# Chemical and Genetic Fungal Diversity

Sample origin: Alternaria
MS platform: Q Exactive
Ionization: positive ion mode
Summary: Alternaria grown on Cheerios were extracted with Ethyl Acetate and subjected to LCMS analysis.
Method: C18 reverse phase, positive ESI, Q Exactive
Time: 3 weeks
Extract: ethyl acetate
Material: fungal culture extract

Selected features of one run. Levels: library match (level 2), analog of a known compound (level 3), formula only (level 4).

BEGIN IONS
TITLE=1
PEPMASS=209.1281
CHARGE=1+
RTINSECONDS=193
209.1281 100 precursor
196.0961 2
192.1208 2
191.1177 34 C11H15N2O+ (H2O lost)
191.0698 14
168.0639 2
167.1060 2
167.0698 10
164.1263 3
164.1062 2
163.1225 62 C10H15N2+ (CH2O2 lost)
162.0907 2
154.0494 3
151.0385 15
150.0540 2
149.0957 7 C10H13O+ (CH4N2O lost)
149.0592 3 C9H9O2+ (C2H8N2 lost)
149.0229 4
137.1070 14 C8H13N2+ (C3H4O2 lost)
135.0802 2
134.0960 2
131.0852 2
123.0912 6 C7H11N2+ (C4H6O2 lost)
121.1009 2
121.0646 2
120.0805 3 C8H10N+ (C3H7NO2 lost)
END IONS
Composition C11H17N2O2+; not identified further. Confidence 0.98.

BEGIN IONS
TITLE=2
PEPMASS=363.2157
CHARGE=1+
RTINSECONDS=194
363.2161 100 precursor
345.2050 79 C21H29O4+ (H2O lost)
328.1977 14
327.1945 94 C21H27O3+ (2 H2O lost)
309.1840 36 C21H25O2+ (3 H2O lost)
283.0787 37
281.1887 13 C20H25O+ (CH6O4 lost)
275.1637 34 C17H23O3+ (C4H8O2 lost)
259.1323 65 C16H19O3+
257.1531 36 C17H21O2+
241.1218 42
239.1425 27
235.1319 16 C14H19O3+
231.1374 13 C15H19O2+
223.1114 13
221.1141 15
213.1268 25 C15H17O+
205.1584 39 C14H21O+
199.1111 13 C14H15O+
187.1478 52 C14H19+
147.1166 21 C11H15+
145.1009 62 C11H13+
143.1063 22 C8H15O2+
141.0543 27 C7H9O3+
133.1009 34 C10H13+
127.0751 13 C7H11O2+
125.0958 26 C8H13O+
123.0438 65 C7H7O2+
121.1008 18 C9H13+
119.0852 26 C9H11+
109.1010 32 C8H13+
107.0853 19 C8H11+
99.0803 16 C6H11O+
95.0489 28 C6H7O+
81.0697 13 C6H9+
71.0491 19 C4H7O+
END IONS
Likely formula C21H30O5 ([M+H]+, ion C21H31O5+). Confidence 0.76.

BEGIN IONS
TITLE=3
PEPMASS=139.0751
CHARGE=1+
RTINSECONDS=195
139.0750 100 precursor
122.0680 3
121.0645 46 C8H9O+ (H2O lost)
121.0475 10
121.0285 2
120.0441 36
115.0387 5
112.0834 2
111.0802 32 C7H11O+ (CO lost)
111.0439 3 C6H7O2+ (C2H4 lost)
98.0236 2
97.0646 27 C6H9O+ (C2H2O lost)
97.0283 4 C5H5O2+ (C3H6 lost)
95.0852 2
95.0490 3 C6H7O+ (C2H4O lost)
93.0697 26 C7H9+ (CH2O2 lost)
91.0540 7 C7H7+ (CH4O2 lost)
83.0853 3 C6H11+ (C2O2 lost)
83.0491 3 C5H7O+ (C3H4O lost)
81.0697 2
79.0540 4 C6H7+ (C2H4O2 lost)
69.0334 3 C4H5O+ (C4H6O lost)
67.0542 1
55.0544 4 C4H7+ (C4H4O2 lost)
55.0180 4 C3H3O+ (C5H8O lost)
END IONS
Composition C8H11O2+; not identified further. Confidence 1.00.

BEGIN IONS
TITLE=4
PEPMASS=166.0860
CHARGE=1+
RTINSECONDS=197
166.0857 66 precursor
149.0954 5
149.0593 100 C9H9O2+ (NH3 lost)
148.0753 17 C9H10NO+ (H2O lost)
139.0751 20 C8H11O2+ (HCN lost)
138.0910 25 C8H12NO+ (CO lost)
125.0594 19 C7H9O2+ (C2H3N lost)
124.0754 55 C7H10NO+ (C2H2O lost)
123.0801 4 C8H11O+ (HNCO lost)
123.0312 4
121.1009 18
121.0646 13 C8H9O+ (CH3NO lost)
120.0805 6 C8H10N+ (CH2O2 lost)
111.0801 6 C7H11O+ (C2HNO lost)
110.0962 5 C7H12N+ (C2O2 lost)
107.0853 7 C8H11+ (CHNO2 lost)
107.0489 7 C7H7O+ (C2H5NO lost)
105.0697 8 C8H9+ (CH3NO2 lost)
97.0646 10 C6H9O+ (C3H3NO lost)
96.0806 7 C6H10N+ (C3H2O2 lost)
95.0853 7 C7H11+ (C2HNO2 lost)
93.0697 21 C7H9+ (C2H3NO2 lost)
91.0540 5 C7H7+ (C2H5NO2 lost)
84.9595 9
83.0489 9 C5H7O+ (C4H5NO lost)
81.0697 7 C6H9+ (C3H3NO2 lost)
79.0541 15 C6H7+ (C3H5NO2 lost)
72.0806 10
67.0542 4 C5H7+ (C4H5NO2 lost)
67.0178 8 C4H3O+ (C5H9NO lost)
END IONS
Composition C9H12NO2+; not identified further. Confidence 0.98.

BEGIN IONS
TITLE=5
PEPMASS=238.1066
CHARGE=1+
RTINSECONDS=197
238.1066 3 precursor
221.0804 10 C12H13O4+ (NH3 lost)
219.0643 5
198.1120 38
197.0805 9 C10H13O4+ (C2H3N lost)
163.0724 17
153.0905 3
153.0543 5 C8H9O3+ (C4H7NO lost)
134.0679 4
133.0645 100 C9H9O+
69.0334 3
END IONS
Composition C12H16NO4+; not identified further. Confidence 0.99.

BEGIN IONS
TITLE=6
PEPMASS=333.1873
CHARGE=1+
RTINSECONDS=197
293.0560 3
239.1245 20 C9H15N6O2+ (C3H10O3 lost)
225.1089 28
209.1139 4
207.0984 6
195.0985 15
177.0878 9 C7H9N6+
165.0880 4 C6H9N6+
163.0722 100 C6H7N6+
161.0593 3
136.0755 7 C8H10NO+
121.0645 24 C8H9O+
95.0489 4
END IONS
Likely formula C12H24N6O5 ([M+H]+, ion C12H25N6O5+). Confidence 0.95.
Structure candidates for C12H24N6O5 [M+H]+, most likely first: COCN(COC)c1nc(NCO)nc(N(COC)COC)n1 (47%); COCNc1nc(N(CO)COC)nc(N(COC)COC)n1 (30%); other (23%)

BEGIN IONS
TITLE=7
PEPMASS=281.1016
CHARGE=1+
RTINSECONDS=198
281.1020 14 precursor
263.0911 11 C14H15O5+ (H2O lost)
262.0786 8
258.0913 25
258.0645 5
246.0842 7
245.0804 100 C14H13O4+ (2 H2O lost)
244.0680 18
234.0835 4
227.0697 5 C14H11O3+ (3 H2O lost)
222.1118 4
222.0471 3
221.0444 3
219.1005 11 C13H15O3+ (CH2O3 lost)
219.0657 6
218.0888 3
217.0857 19 C13H13O3+ (CH2O2 + H2O lost)
216.0732 7
203.0700 5 C12H11O3+ (C2H6O3 lost)
202.1068 3
194.0523 3
193.0492 9 C10H9O4+ (C4H8O2 lost)
189.0908 7 C12H13O2+ (C2H4O4 lost)
178.0849 4
123.1165 5
111.0802 3
95.0853 4
86.0598 4
81.0697 4 C6H9+
69.0698 3
69.0334 3
END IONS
Likely formula C14H16O6 ([M+H]+, ion C14H17O6+). Confidence 0.96.

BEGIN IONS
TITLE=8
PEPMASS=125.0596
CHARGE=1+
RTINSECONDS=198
125.0595 100 precursor
110.0361 2
108.0519 1
108.0444 3
107.0854 5
107.0489 33 C7H7O+ (H2O lost)
98.0598 4
97.0646 21 C6H9O+ (CO lost)
97.0282 12 C5H5O2+ (C2H4 lost)
96.0806 4
96.0522 2
96.0443 10
95.0487 5 C6H7O+ (CH2O lost)
84.9594 5
84.0806 1
84.0441 5
83.0489 30 C5H7O+ (C2H2O lost)
82.0730 3
82.0649 4
81.0697 13 C6H9+ (CO2 lost)
80.0493 4
79.0541 41 C6H7+ (CH2O2 lost)
79.0178 5 C5H3O+ (C2H6O lost)
69.0697 7 C5H9+ (C2O2 lost)
69.0334 5 C4H5O+ (C3H4O lost)
67.0542 3 C5H7+ (C2H2O2 lost)
65.0385 2 C5H5+ (C2H4O2 lost)
55.0544 8 C4H7+ (C3H2O2 lost)
55.0180 8 C3H3O+ (C4H6O lost)
53.0388 3 C4H5+ (C3H4O2 lost)
END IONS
Composition C7H9O2+; not identified further. Confidence 1.00. May be an in-source fragment of 4.

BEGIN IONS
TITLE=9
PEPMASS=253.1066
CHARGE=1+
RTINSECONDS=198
253.1053 3 precursor
235.0958 8 C13H15O4+ (H2O lost)
234.1481 9
217.0855 7 C13H13O3+ (2 H2O lost)
206.1535 7
193.0491 14 C10H9O4+ (C3H8O lost)
191.0699 14 C11H11O3+ (C2H6O2 lost)
167.0699 10 C9H11O3+ (C4H6O2 lost)
152.0420 4
151.0386 100 C8H7O3+
125.0594 12 C7H9O2+
69.0334 6 C4H5O+
END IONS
Likely formula C13H16O5 ([M+H]+, ion C13H17O5+). Likely class: Organooxygen compounds. Confidence 0.99.

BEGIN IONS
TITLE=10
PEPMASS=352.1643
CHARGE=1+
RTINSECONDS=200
352.1643 12 precursor
205.0967 35 C11H13N2O2+ (piece *NC(Cc1c[nH]c2ccccc12)C(=O)O)
189.0735 4
188.0701 59 C11H10NO2+ (piece *C(Cc1c[nH]c2ccccc12)C(=O)O)
175.0863 5 C10H11N2O+
159.0912 3 C10H11N2+ tryptophan immonium
146.0596 4 C9H8NO+
121.0839 4
120.0805 100 C8H10N+ phenylalanine immonium
END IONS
H-phe-trp-oh, C20H21N3O3, [M+H]+, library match (level 2). SMILES NC(Cc1ccccc1)C(=O)NC(Cc1c[nH]c2ccccc12)C(=O)O. (Organic acids and derivatives / Carboxylic acids and derivatives)

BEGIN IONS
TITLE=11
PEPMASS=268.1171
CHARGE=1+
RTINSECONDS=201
268.1176 26 precursor
258.0643 22
250.1067 19 C13H16NO4+ (H2O lost)
246.0708 30
244.0753 29
241.1535 14
236.0910 49 C12H14NO4+ (CH4O lost)
228.0601 32
224.1276 39 C12H18NO3+ (CO2 lost)
223.1439 39
222.1089 15
218.0806 76 C12H12NO3+ (CH6O2 lost)
208.0963 100 C11H14NO3+ (C2H4O2 lost)
207.0645 11 C11H11O4+ (C2H7NO lost)
202.1067 17 C9H16NO4+ (C4H2O lost)
200.1459 12
194.1171 35 C11H16NO2+ (C2H2O3 lost)
192.1014 32 C11H14NO2+ (C2H4O3 lost)
190.0858 35 C11H12NO2+ (C2H6O3 lost)
178.0859 26 C10H12NO2+ (C3H6O3 lost)
177.0883 11
164.1065 24 C10H14NO+
162.0908 33 C10H12NO+
146.0960 51 C10H12N+
138.1273 12 C9H16N+
136.0615 12
134.0961 29 C9H12N+
132.0805 26 C9H10N+
123.1166 33 C9H15+
122.0607 14 C7H8NO+
120.0805 24 C8H10N+
120.0572 23 C8H8O+•
116.1066 14 C6H14NO+
115.0751 31 C6H11O2+
94.0649 29 C6H8N+
81.0697 18 C6H9+
END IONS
Tentative composition C13H18NO5+. This ion alone may not settle the call. Confidence 0.79.

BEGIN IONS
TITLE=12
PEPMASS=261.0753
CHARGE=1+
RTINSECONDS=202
261.0751 100 precursor
243.0643 14 C14H11O4+ (H2O lost)
233.0804 4 C13H13O4+ (CO lost)
219.0644 12 C12H11O4+ (C2H2O lost)
217.0853 11 C13H13O3+ (CO2 lost)
216.0174 6
215.0697 6 C13H11O3+ (CH2O2 lost)
205.0854 11 C12H13O3+ (C2O2 lost)
198.0069 3
194.0524 2
193.0849 2
193.0491 36 C10H9O4+ (C4H4O lost)
191.0699 2
187.0735 4
177.0904 8 C11H13O2+ (C3O3 lost)
175.0384 9 C10H7O3+ (C4H6O2 lost)
155.0334 9 C7H7O4+
151.0385 28 C8H7O3+
149.0592 3 C9H9O2+
137.0230 33 C7H5O3+
131.0335 16 C5H7O4+
123.1164 5
122.0542 1
120.0571 17 C8H8O+•
113.0230 48 C5H5O3+
109.0282 3 C6H5O2+
95.0125 10 C5H3O2+
81.0696 2 C6H9+
80.0260 2
69.0334 15 C4H5O+
68.9969 2 C3HO2+
END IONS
Likely formula C14H12O5 ([M+H]+, ion C14H13O5+). Confidence 0.94.
